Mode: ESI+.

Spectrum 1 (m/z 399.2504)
57.0703:100[C4H9+] 199.0730:36[C6H16O5P+] 101.0961:22[C6H13O+] 55.0547:11[C4H7+] 83.0857:10[C6H11+] 71.0859:7 156.1388:6 111.0437:6 101.0599:6 98.9836:6[H4O4P+] 80.9477:5 141.1607:5 128.1248:5 145.1727:5
What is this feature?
Formula C18H39O7P, ion [M+H]+. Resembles Tri(butoxyethyl)phosphate (CCCCOCCOP(=O)(OCCOCCCC)OCCOCCCC) but not peak for peak; possibly an isomer. Belongs to Organic acids and derivatives > Organic phosphoric acids and derivatives. RT 8.1 min.

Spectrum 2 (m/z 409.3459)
109.1012:100[C8H13+] 95.0855:94[C7H11+] 203.1795:82[C15H23+] 133.1011:63[C10H13+] 409.3466:58[C29H45O+ (precursor)] 189.1634:47[C14H21+] 107.0855:47[C8H11+] 119.0856:47[C9H11+] 121.1010:46[C9H13+] 147.1167:43[C11H15+] 161.1324:42[C12H17+] 175.1480:42[C13H19+] 163.1485:39[C12H19+] 135.1166:35[C10H15+] 177.1634:30[C13H21+] 81.0700:30[C6H9+] 57.0703:25[C4H9+] 187.1474:24[C14H19+] 149.1328:24[C11H17+] 123.1164:23[C9H15+] 217.1950:22[C16H25+] 93.0698:21[C7H9+] 69.0702:20[C5H9+] 391.3352:19[C29H43+ (loss of H2O)] 191.1793:18[C14H23+] 201.1637:18[C15H21+] 191.1430:17[C13H19O+] 105.0698:17[C8H9+] 205.1585:17[C14H21O+] 173.1325:15[C13H17+] 299.2352:14[C21H31O+] 159.1162:14[C12H15+] 156.1384:14 137.1322:13[C10H17+] 245.2256:13[C18H29+] 145.1012:13[C11H13+]
What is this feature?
The ion is C29H45O+. RT 8.1 min.
Ranked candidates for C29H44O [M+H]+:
24-Norursa-3,12-dien-11-one, CC1=CCCC2(C)C1CCC1(C)C2C(=O)C=C2C3C(C)C(C)CCC3(C)CCC21C, p=0.15
CC1(C)CCC2=C(C1)C1=CCC3C4(C)CCC(=O)C(C)(C)C4CCC3(C)C1(C)CC2 (in silico), p=0.03
something else, p=0.82

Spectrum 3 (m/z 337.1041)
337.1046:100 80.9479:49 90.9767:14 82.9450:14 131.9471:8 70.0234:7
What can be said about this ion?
No confident match or formula. RT 7.9 min.

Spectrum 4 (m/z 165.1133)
124.0869:100[C6H10N3+ (loss of C2H3N)] 148.0869:43[C8H10N3+ (loss of NH3)] 107.0603:40[C6H7N2+ (loss of C2H6N2)] 165.1135:24[C8H13N4+ (precursor)] 83.0604:12[C4H7N2+ (loss of C4H6N2)] 125.0710:11 87.0440:7 80.9478:7 86.0601:6 125.0820:6[C5H9N4+ (loss of C3H4)] 59.0608:6[C2H7N2+] 120.0809:4 142.9670:4 123.0917:4 84.0445:3
Best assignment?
The ion is C8H13N4+. RT 8.6 min.

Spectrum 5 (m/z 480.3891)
89.0597:100 73.0287:56[C3H5O2+] 133.0861:47 239.1490:36[C10H23O6+] 71.0857:26[C5H11+] 57.0704:25[C4H9+] 90.9764:23 85.1010:19[C6H13+] 435.3666:12[C24H51O6+ (loss of CH3NO)] 177.1126:8 140.0676:7 184.8895:7 151.0972:6[C6H15O4+] 241.9184:6 174.9590:5 373.8417:5 206.9646:5 72.0243:5 186.0661:5 64.0956:5
Best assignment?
C25H54NO7+; most likely C25H50O7 as [M+NH4]+. No structure assigned. Likely class: Carboxylic acids and derivatives. RT 8.3 min.
Ranked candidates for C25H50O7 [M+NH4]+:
CCCCCCCCCCCCCCOCCOCCOCCOCCOCCOC=O (in silico), p=0.11
CCCCCCCCCCCCCOCCOCCOCCOCCOCCOC(C)=O, p=0.05
something else, p=0.84

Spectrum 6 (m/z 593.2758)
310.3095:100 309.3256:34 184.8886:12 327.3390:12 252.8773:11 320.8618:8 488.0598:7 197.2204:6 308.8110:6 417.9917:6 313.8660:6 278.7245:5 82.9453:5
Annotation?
Not annotated. RT 8.2 min.

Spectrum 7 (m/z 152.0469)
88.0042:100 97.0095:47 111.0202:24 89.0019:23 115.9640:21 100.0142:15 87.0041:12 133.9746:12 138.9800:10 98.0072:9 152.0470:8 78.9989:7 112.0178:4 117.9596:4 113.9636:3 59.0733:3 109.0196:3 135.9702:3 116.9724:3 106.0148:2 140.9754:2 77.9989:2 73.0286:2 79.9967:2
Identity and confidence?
No confident match or formula. RT 8.4 min.

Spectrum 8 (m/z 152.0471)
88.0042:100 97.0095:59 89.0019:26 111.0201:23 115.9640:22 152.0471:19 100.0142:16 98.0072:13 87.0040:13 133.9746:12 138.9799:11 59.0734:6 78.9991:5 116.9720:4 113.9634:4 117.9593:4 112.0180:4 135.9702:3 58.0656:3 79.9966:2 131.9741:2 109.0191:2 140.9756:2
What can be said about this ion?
Unassigned. RT 8.1 min.

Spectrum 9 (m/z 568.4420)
73.0286:100[C3H5O2+] 89.0598:68[C4H9O2+] 133.0858:43[C6H13O3+] 71.0859:28[C5H11+] 57.0703:27[C4H9+] 85.1011:13[C6H13+] 80.9477:10 90.9765:10 117.0911:8[C6H13O2+] 184.8897:7
What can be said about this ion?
C29H62NO9+; most likely C29H58O9 as [M+NH4]+. No structure assigned. Likely class: Carboxylic acids and derivatives. RT 8.2 min.

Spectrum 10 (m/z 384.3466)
338.3417:100[C22H44NO+ (loss of CH2O2)] 69.0701:51[C5H9+] 97.1013:48[C7H13+] 83.0857:41[C6H11+] 321.3151:39[C22H41O+ (loss of CH5NO2)] 95.0855:36[C7H11+] 57.0704:36[C4H9+] 81.0700:27[C6H9+] 109.1010:25[C8H13+] 111.1167:16[C8H15+] 303.3043:14[C22H39+ (loss of CH7NO3)] 135.1165:14[C10H15+] 80.9479:13 107.9665:13 149.1321:12[C11H17+] 121.1008:11[C9H13+] 90.9765:11 114.0910:10[C6H12NO+] 71.0856:9[C5H11+] 123.1165:9[C9H15+] 85.1013:9[C6H13+] 100.0757:9[C5H10NO+] 55.0547:8[C4H7+] 162.9974:8 166.0899:8 184.8897:7 111.0804:7[C7H11O+] 272.2403:7 97.0646:7[C6H9O+] 67.0547:6[C5H7+] 184.9677:6 211.8589:6 63.9936:5
Which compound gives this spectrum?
C23H46NO3+; most likely C23H45NO3 as [M+H]+. No structure assigned. RT 8.3 min.

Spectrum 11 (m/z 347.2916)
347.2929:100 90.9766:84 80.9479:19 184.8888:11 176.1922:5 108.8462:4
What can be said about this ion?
No annotation. RT 8.4 min.

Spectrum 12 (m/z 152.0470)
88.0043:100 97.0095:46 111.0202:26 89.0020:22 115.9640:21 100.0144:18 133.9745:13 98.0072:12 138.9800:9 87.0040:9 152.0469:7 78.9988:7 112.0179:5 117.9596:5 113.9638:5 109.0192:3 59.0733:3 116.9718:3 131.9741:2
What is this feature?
Not annotated. RT 8.3 min.

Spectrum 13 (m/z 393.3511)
393.3516:100[C29H45+ (precursor)] 177.1637:68[C13H21+] 163.1481:66[C12H19+] 95.0855:63[C7H11+] 109.1011:54[C8H13+] 121.1011:29[C9H13+] 229.1952:28[C17H25+] 189.1637:27[C14H21+] 107.0854:25[C8H11+] 311.2726:24[C23H35+ (loss of C6H10)] 123.1169:24[C9H15+] 81.0700:24[C6H9+] 203.1794:24[C15H23+] 135.1168:23[C10H15+] 215.1798:22[C16H23+] 243.2107:21[C18H27+] 201.1641:21[C15H21+] 97.1010:20[C7H13+] 297.2572:20[C22H33+ (loss of C7H12)] 119.0854:19[C9H11+] 133.1011:17[C10H13+] 269.2258:17[C20H29+] 255.2103:16[C19H27+] 191.1790:16[C14H23+] 173.1324:15[C13H17+] 187.1478:15[C14H19+] 159.1169:14[C12H15+] 217.1957:13[C16H25+] 149.1328:12[C11H17+] 147.1169:12[C11H15+] 175.1479:12[C13H19+] 161.1321:12[C12H17+] 69.0701:11[C5H9+] 145.1008:10[C11H13+] 283.2408:10[C21H31+] 93.0700:10[C7H9+]
Identity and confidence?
The ion is C29H45+. RT 7.9 min.

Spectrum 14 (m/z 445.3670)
165.0910:100[C10H13O2+] 90.9765:35 69.0700:22[C5H9+] 83.0855:13[C6H11+] 158.9642:12 205.1225:10[C13H17O2+] 97.1011:8[C7H13+] 111.1167:7[C8H15+] 107.9666:7 248.8936:7 203.1066:7[C13H15O2+] 149.1560:6 231.1322:6 128.0281:6 96.0646:6 136.8747:6 149.0960:6[C10H13O+] 57.0703:5[C4H9+] 80.9480:5
What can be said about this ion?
The ion is C29H49O3+. Likely class: Prenol lipids. RT 8.0 min.
Ranked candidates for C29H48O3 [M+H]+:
Cc1c(C)c2c(c(C)c1O)CC(=O)C(C)(CCCC(C)CCCC(C)CCCC(C)C)O2, p=0.13
Cc1c(C)c2c(c(C)c1O)CCC(C)(CCCC(C)CCCC(C)CCCC1(C)CO1)O2 (in silico), p=0.03
something else, p=0.84

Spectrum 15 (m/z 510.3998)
89.0596:100[C4H9O2+] 73.0286:73[C3H5O2+] 133.0855:62[C6H13O3+] 90.9767:42 71.0860:38[C5H11+] 57.0704:34[C4H9+] 283.1751:23[C12H27O7+] 85.1015:23[C6H13+] 177.1130:8[C8H17O4+] 465.3809:7[C25H53O7+ (loss of CH3NO)] 306.8934:7 402.8702:6 64.9779:5 107.8586:5 74.8811:4
Which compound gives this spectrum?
C26H56NO8+; most likely C26H52O8 as [M+NH4]+. No structure assigned. Likely class: Carboxylic acids and derivatives. RT 7.9 min.
Ranked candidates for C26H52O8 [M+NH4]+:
CCCCCCCCCCCCCOCCOCCOCCOCCOCCOCCOC=O (in silico), p=0.05
CCCCCCCCCCCCCC(=O)OCCOCCOCCOCCOCCOCCO, p=0.05
something else, p=0.90

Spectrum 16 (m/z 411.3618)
95.0855:100[C7H11+] 109.1012:81[C8H13+] 189.1638:63[C14H21+] 217.1953:63[C16H25+] 175.1482:58[C13H19+] 149.1325:56[C11H17+] 177.1638:50[C13H21+] 161.1326:48[C12H17+] 203.1795:47[C15H23+] 147.1169:46[C11H15+] 133.1011:45[C10H13+] 121.1011:45[C9H13+] 135.1168:44[C10H15+] 163.1480:40[C12H19+] 123.1168:40[C9H15+] 257.2261:40 119.0855:37[C9H11+] 107.0854:36[C8H11+] 81.0700:34[C6H9+] 411.3620:34[C29H47O+ (precursor)] 245.2263:26[C18H29+] 193.1588:21[C13H21O+] 393.3509:21 187.1480:20[C14H19+] 201.1636:20[C15H21+] 173.1325:19[C13H17+] 93.0699:17[C7H9+] 215.1789:17[C16H23+] 205.1945:16[C15H25+] 191.1794:14[C14H23+] 105.0698:14[C8H9+] 283.2424:13 137.1325:12[C10H17+] 229.1959:12 69.0702:11[C5H9+] 83.0856:11[C6H11+]
Which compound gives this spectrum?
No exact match. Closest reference: Beta-Boswellic acid, CC1CCC2(C)CCC3(C)C(=CCC4C5(C)CCC(O)C(C)(C(=O)O)C5CCC43C)C2C1C ([M+H-H2O]+ 439.3571), shifted by -27.9949 (-CO). That gives C29H47O+. The formula is firmer than the structure. RT 8.1 min.

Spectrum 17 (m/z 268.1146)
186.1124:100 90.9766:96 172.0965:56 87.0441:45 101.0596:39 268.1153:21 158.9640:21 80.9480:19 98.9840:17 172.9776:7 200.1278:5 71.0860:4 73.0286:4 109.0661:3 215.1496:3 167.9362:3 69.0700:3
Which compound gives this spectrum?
No confident match or formula. RT 8.1 min.

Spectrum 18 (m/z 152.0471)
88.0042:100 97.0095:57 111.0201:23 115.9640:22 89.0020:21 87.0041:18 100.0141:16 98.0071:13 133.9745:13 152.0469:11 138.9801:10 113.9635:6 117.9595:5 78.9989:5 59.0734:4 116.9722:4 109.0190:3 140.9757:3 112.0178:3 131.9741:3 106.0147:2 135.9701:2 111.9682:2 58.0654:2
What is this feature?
Not annotated. RT 7.9 min.

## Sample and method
Source: Mus musculus
MS platform: Q Exactive
Preparation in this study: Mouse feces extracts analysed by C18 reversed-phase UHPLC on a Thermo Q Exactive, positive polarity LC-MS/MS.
Sample metadata: medium: normal chow diet; genotype: wild type; material: feces
Data set: SEED - Fpr1
Keywords: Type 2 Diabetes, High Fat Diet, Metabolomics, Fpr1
